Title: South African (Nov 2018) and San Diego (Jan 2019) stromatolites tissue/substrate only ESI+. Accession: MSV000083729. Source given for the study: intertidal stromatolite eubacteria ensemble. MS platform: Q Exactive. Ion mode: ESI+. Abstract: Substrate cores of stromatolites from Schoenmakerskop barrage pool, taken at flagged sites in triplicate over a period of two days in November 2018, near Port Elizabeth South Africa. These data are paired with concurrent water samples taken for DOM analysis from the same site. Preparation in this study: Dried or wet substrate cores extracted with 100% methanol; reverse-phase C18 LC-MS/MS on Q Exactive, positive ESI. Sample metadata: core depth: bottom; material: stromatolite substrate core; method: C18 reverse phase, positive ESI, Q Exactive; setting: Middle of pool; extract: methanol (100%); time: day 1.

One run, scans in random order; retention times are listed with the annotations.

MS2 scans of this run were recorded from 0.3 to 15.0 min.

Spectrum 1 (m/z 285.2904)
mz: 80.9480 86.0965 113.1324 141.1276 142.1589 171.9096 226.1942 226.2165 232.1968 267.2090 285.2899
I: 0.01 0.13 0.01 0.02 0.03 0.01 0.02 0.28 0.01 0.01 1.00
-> C17H37N2O+; most likely C17H36N2O as [M+H]+. No structure assigned. RT 3.3 min.
Fragment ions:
- 86.0965 C5H12N+
- 113.1324 C8H17+
- 141.1276 C9H17O+
- 142.1589 C9H20N+
- 226.2165 C14H28NO+
- 285.2899 precursor

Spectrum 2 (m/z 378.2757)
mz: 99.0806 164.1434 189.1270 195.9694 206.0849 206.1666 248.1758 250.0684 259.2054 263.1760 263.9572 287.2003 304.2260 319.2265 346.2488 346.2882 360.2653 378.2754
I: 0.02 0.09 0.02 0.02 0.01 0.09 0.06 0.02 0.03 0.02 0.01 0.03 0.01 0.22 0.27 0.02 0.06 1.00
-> C21H36N3O3+; most likely C21H35N3O3 as [M+H]+. No structure assigned. RT 4.3 min.
Fragment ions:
- 99.0806 C6H11O+
- 164.1434 C11H18N+
- 189.1270 C13H17O+
- 206.1666 C14H22O+•
- 248.1758 C14H22N3O+
- 259.2054 C18H27O+
- 263.1760 C15H23N2O2+
- 287.2003 C19H27O2+
- 304.2260 C19H30NO2+
- 319.2265 C20H31O3+
- 346.2488 C20H32N3O2+
- 360.2653 C21H34N3O2+
- 378.2754 precursor

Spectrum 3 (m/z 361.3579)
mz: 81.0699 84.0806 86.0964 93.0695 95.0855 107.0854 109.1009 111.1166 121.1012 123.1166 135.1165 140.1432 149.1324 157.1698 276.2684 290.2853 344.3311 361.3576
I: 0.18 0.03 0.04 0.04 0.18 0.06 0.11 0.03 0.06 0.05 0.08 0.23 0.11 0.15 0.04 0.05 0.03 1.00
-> C24H45N2+; most likely C24H44N2 as [M+H]+. No structure assigned. RT 3.8 min.
Fragment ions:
- 81.0699 C6H9+
- 84.0806 C5H10N+
- 86.0964 C5H12N+
- 93.0695 C7H9+
- 95.0855 C7H11+
- 107.0854 C8H11+
- 109.1009 C8H13+
- 111.1166 C8H15+
- 121.1012 C9H13+
- 123.1166 C9H15+
- 135.1165 C10H15+
- 140.1432 C9H18N+
- 149.1324 C11H17+
- 157.1698 C9H21N2+
- 276.2684 C19H34N+
- 290.2853 C20H36N+
- 344.3311 C24H42N+
- 361.3576 precursor
Candidates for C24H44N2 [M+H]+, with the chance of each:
- CC(C)=CCCC(C)=CCCC(C)=CCN(CC=C(C)C)CCCCN (in silico) (21%)
- not listed (79%)

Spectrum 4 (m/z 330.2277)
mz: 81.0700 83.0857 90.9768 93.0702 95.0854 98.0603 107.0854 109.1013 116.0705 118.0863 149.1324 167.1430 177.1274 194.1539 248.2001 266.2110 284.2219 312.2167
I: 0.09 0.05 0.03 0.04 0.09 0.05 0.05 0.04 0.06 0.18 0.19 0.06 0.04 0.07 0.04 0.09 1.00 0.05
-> C17H32NO5+; most likely C17H31NO5 as [M+H]+. No structure assigned. Class: Carboxylic acids and derivatives. RT 4.2 min.
Fragment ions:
- 81.0700 C6H9+
- 83.0857 C6H11+
- 93.0702 C7H9+
- 95.0854 C7H11+
- 98.0603 C5H8NO+
- 107.0854 C8H11+
- 109.1013 C8H13+
- 116.0705 C5H10NO2+
- 118.0863 C5H12NO2+
- 149.1324 C11H17+
- 167.1430 C11H19O+
- 177.1274 C12H17O+
- 194.1539 C12H20NO+
- 266.2110 C16H28NO2+
- 284.2219 C16H30NO3+
- 312.2167 C17H30NO4+

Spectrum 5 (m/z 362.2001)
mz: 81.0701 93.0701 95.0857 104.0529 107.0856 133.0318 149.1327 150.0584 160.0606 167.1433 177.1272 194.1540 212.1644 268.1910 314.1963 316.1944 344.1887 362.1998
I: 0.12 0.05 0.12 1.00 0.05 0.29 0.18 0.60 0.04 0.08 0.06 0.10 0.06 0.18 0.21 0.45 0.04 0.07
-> C17H32NO5S+; most likely C17H31NO5S as [M+H]+. No structure assigned. Class: Carboxylic acids and derivatives. RT 4.3 min.
Fragment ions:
- 81.0701 C6H9+
- 93.0701 C7H9+
- 95.0857 C7H11+
- 104.0529 C4H10NS+
- 107.0856 C8H11+
- 133.0318 C5H9O2S+
- 149.1327 C11H17+
- 150.0584 C5H12NO2S+
- 160.0606 C6H10NO4+
- 167.1433 C11H19O+
- 177.1272 C12H17O+
- 194.1540 C12H20NO+
- 212.1644 C12H22NO2+
- 268.1910 C15H26NO3+
- 314.1963 C16H28NO5+
- 316.1944 C16H30NO3S+
- 362.1998 precursor

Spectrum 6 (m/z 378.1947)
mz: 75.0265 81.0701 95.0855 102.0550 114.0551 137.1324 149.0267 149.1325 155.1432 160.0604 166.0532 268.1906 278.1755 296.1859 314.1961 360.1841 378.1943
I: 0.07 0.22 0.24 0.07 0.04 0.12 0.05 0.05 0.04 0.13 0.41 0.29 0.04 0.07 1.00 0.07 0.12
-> C17H32NO6S+; most likely C17H31NO6S as [M+H]+. No structure assigned. Class: Carboxylic acids and derivatives. RT 3.5 min.
Fragment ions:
- 75.0265 C3H7S+
- 81.0701 C6H9+
- 95.0855 C7H11+
- 102.0550 C4H8NO2+
- 137.1324 C10H17+
- 149.0267 C5H9O3S+
- 149.1325 C11H17+
- 155.1432 C10H19O+
- 160.0604 C6H10NO4+
- 166.0532 C5H12NO3S+
- 268.1906 C15H26NO3+
- 278.1755 C16H24NO3+
- 296.1859 C16H26NO4+
- 314.1961 C16H28NO5+
- 360.1841 C17H30NO5S+
- 378.1943 precursor

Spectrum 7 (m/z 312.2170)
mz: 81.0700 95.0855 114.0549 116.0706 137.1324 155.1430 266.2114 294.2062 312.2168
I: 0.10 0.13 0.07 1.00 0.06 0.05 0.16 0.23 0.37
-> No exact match. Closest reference: 3-hydroxydecanoyl proline, CCCCCCCC(O)CC(=O)N1CCCC1C(=O)O ([M+H]+ 286.2013), shifted by +26.0157 (+C2H2). 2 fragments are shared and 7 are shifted. Ion C17H30NO4+, neutral C17H29NO4. Treat the relationship as a lead only. RT 4.2 min.
Fragment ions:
- 81.0700 C6H9+
- 95.0855 C7H11+
- 114.0549 C5H8NO2+
- 116.0706 C5H10NO2+
- 137.1324 C10H17+
- 266.2114 C16H28NO2+
- 294.2062 C17H28NO3+
- 312.2168 precursor

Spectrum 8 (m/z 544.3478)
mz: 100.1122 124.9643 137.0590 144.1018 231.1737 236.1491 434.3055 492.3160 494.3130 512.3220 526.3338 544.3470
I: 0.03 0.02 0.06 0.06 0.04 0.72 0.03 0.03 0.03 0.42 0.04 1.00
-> Formula only (level 4): C28H49NO9, [M+H]+. RT 3.8 min.
Fragment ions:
- 100.1122 C6H14N+
- 137.0590 C8H9O2+
- 144.1018 C7H14NO2+
- 231.1737 C16H23O+
- 236.1491 C10H22NO5+
- 494.3130 C27H44NO7+
- 512.3220 C27H46NO8+
- 544.3470 precursor

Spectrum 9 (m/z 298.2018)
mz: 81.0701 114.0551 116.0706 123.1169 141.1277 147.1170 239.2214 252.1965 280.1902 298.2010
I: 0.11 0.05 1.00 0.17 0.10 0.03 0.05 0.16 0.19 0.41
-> C16H28NO4+; most likely C16H27NO4 as [M+H]+. No structure assigned. Class: Carboxylic acids and derivatives. RT 3.9 min.
Fragment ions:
- 81.0701 C6H9+
- 114.0551 C5H8NO2+
- 116.0706 C5H10NO2+
- 123.1169 C9H15+
- 141.1277 C9H17O+
- 252.1965 C15H26NO2+
- 280.1902 C16H26NO3+
- 298.2010 precursor

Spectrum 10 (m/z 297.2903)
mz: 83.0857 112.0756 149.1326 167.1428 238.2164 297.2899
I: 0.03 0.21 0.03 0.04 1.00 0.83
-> Ion formula C18H37N2O+; adduct and structure open. RT 3.6 min.
Fragment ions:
- 112.0756 C6H10NO+
- 238.2164 C15H28NO+
- 297.2899 precursor

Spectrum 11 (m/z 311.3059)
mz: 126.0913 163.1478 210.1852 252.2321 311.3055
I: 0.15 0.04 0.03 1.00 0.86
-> Ion formula C19H39N2O+; adduct and structure open. RT 3.8 min.
Fragment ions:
- 126.0913 C7H12NO+
- 252.2321 C16H30NO+
- 311.3055 precursor

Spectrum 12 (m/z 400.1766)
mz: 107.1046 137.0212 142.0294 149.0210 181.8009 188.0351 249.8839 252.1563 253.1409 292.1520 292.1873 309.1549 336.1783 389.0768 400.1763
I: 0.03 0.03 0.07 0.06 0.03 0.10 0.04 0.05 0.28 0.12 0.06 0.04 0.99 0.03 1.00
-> C17H31NNaO6S+; most likely C17H31NO6S as [M+Na]+. No structure assigned. Class: Carboxylic acids and derivatives. RT 3.5 min.
Fragment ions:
- 149.0210 C6H6NaO3+
- 252.1563 C12H23NNaO3+
- 253.1409 C12H22NaO4+
- 292.1520 C14H23NNaO4+
- 292.1873 C15H27NNaO3+
- 336.1783 C16H27NNaO5+
- 400.1763 precursor

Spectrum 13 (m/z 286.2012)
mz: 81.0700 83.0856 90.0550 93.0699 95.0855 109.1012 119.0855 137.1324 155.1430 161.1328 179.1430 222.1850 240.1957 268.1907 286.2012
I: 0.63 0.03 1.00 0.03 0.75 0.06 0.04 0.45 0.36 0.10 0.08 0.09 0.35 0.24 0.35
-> Ion formula C15H28NO4+; adduct and structure open. RT 4.0 min.
Fragment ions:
- 81.0700 C6H9+
- 90.0550 C3H8NO2+
- 95.0855 C7H11+
- 109.1012 C8H13+
- 119.0855 C9H11+
- 137.1324 C10H17+
- 155.1430 C10H19O+
- 161.1328 C12H17+
- 179.1430 C12H19O+
- 222.1850 C14H24NO+
- 240.1957 C14H26NO2+
- 268.1907 C15H26NO3+
- 286.2012 precursor

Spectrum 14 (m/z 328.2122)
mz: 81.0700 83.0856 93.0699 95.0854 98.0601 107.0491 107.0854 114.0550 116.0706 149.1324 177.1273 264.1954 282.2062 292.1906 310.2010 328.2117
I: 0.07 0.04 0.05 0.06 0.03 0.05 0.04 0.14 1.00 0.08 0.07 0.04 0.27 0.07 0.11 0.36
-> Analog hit: 3-hydroxyundecanoyl proline | CCCCCCCCC(O)CC(=O)N1CCCC1C(=O)O | [M+H]+ | delta +27.9949 | +CO. 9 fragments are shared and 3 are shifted. Ion C17H30NO5+, neutral C17H29NO5. The scaffold is a hypothesis. RT 4.0 min.
Fragment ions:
- 81.0700 C6H9+
- 83.0856 C6H11+
- 93.0699 C7H9+
- 95.0854 C7H11+
- 98.0601 C5H8NO+
- 107.0491 C7H7O+
- 107.0854 C8H11+
- 114.0550 C5H8NO2+
- 116.0706 C5H10NO2+
- 149.1324 C11H17+
- 177.1273 C12H17O+
- 264.1954 C16H26NO2+
- 282.2062 C16H28NO3+
- 310.2010 C17H28NO4+
- 328.2117 precursor

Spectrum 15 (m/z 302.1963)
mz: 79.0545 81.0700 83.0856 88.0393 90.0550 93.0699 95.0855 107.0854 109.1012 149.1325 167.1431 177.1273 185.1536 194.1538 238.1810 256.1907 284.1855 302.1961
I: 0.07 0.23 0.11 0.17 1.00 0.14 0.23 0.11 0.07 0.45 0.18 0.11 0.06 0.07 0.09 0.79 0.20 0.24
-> C15H28NO5+; most likely C15H27NO5 as [M+H]+. No structure assigned. RT 3.9 min.
Fragment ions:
- 79.0545 C6H7+
- 81.0700 C6H9+
- 83.0856 C6H11+
- 88.0393 C3H6NO2+
- 90.0550 C3H8NO2+
- 93.0699 C7H9+
- 95.0855 C7H11+
- 107.0854 C8H11+
- 109.1012 C8H13+
- 149.1325 C11H17+
- 167.1431 C11H19O+
- 177.1273 C12H17O+
- 185.1536 C11H21O2+
- 194.1538 C12H20NO+
- 238.1810 C14H24NO2+
- 256.1907 C14H26NO3+
- 284.1855 C15H26NO4+
- 302.1961 precursor

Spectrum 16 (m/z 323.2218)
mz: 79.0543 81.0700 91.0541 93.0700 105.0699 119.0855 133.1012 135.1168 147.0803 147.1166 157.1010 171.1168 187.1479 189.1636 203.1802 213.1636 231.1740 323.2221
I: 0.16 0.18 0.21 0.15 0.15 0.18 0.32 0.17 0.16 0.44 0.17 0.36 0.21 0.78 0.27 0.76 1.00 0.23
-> Ion formula C19H31O4+; adduct and structure open. RT 4.2 min.
Fragment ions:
- 79.0543 C6H7+
- 81.0700 C6H9+
- 91.0541 C7H7+
- 93.0700 C7H9+
- 105.0699 C8H9+
- 119.0855 C9H11+
- 133.1012 C10H13+
- 135.1168 C10H15+
- 147.0803 C10H11O+
- 147.1166 C11H15+
- 157.1010 C12H13+
- 171.1168 C13H15+
- 187.1479 C14H19+
- 189.1636 C14H21+
- 203.1802 C15H23+
- 213.1636 C16H21+
- 231.1740 C16H23O+
- 323.2221 precursor

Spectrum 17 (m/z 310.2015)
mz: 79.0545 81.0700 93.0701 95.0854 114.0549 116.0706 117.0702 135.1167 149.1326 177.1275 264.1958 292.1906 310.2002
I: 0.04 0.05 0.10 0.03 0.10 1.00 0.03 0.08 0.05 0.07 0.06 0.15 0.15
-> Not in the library, but it fragments like 3-hydroxylauroyl proline (CCCCCCCCCC(O)CC(=O)N1CCCC1C(=O)O) offset by -4.0313 = -H4. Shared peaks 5, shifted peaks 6. Ion C17H28NO4+, neutral C17H27NO4. The formula is firmer than the structure. RT 3.9 min.
Fragment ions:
- 79.0545 C6H7+
- 81.0700 C6H9+
- 93.0701 C7H9+
- 95.0854 C7H11+
- 114.0549 C5H8NO2+
- 116.0706 C5H10NO2+
- 117.0702 C9H9+
- 177.1275 C12H17O+
- 264.1958 C16H26NO2+
- 292.1906 C17H26NO3+
- 310.2002 precursor

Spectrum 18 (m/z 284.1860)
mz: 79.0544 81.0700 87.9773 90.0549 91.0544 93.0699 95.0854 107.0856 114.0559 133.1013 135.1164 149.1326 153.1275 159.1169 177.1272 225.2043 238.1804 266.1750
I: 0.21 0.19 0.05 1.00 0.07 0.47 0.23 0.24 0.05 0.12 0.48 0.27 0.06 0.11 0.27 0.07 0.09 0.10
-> Ion formula C15H26NO4+; adduct and structure open. Class: Carboxylic acids and derivatives. RT 3.7 min.
Fragment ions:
- 79.0544 C6H7+
- 81.0700 C6H9+
- 90.0549 C3H8NO2+
- 91.0544 C7H7+
- 93.0699 C7H9+
- 95.0854 C7H11+
- 107.0856 C8H11+
- 114.0559 C5H8NO2+
- 133.1013 C10H13+
- 135.1164 C10H15+
- 149.1326 C11H17+
- 153.1275 C10H17O+
- 159.1169 C12H15+
- 177.1272 C12H17O+
- 238.1804 C14H24NO2+
- 266.1750 C15H24NO3+

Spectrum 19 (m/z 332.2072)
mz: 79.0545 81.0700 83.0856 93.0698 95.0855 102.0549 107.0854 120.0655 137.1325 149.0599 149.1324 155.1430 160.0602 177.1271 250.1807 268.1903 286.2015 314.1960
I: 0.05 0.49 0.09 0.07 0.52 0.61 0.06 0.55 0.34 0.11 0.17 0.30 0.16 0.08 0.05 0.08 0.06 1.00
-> C16H30NO6+; most likely C16H29NO6 as [M+H]+. No structure assigned. Class: Carboxylic acids and derivatives. RT 3.7 min.
Fragment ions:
- 79.0545 C6H7+
- 81.0700 C6H9+
- 83.0856 C6H11+
- 93.0698 C7H9+
- 95.0855 C7H11+
- 102.0549 C4H8NO2+
- 107.0854 C8H11+
- 120.0655 C4H10NO3+
- 137.1325 C10H17+
- 149.0599 C9H9O2+
- 149.1324 C11H17+
- 155.1430 C10H19O+
- 160.0602 C6H10NO4+
- 177.1271 C12H17O+
- 250.1807 C15H24NO2+
- 268.1903 C15H26NO3+
- 286.2015 C15H28NO4+
- 314.1960 C16H28NO5+

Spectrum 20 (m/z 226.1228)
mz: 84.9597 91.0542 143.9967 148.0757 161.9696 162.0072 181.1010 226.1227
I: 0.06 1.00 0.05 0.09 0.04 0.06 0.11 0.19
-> Ion formula C15H16NO+; adduct and structure open. RT 4.1 min.
Fragment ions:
- 91.0542 C7H7+
- 148.0757 C9H10NO+
- 181.1010 C14H13+
- 226.1227 precursor
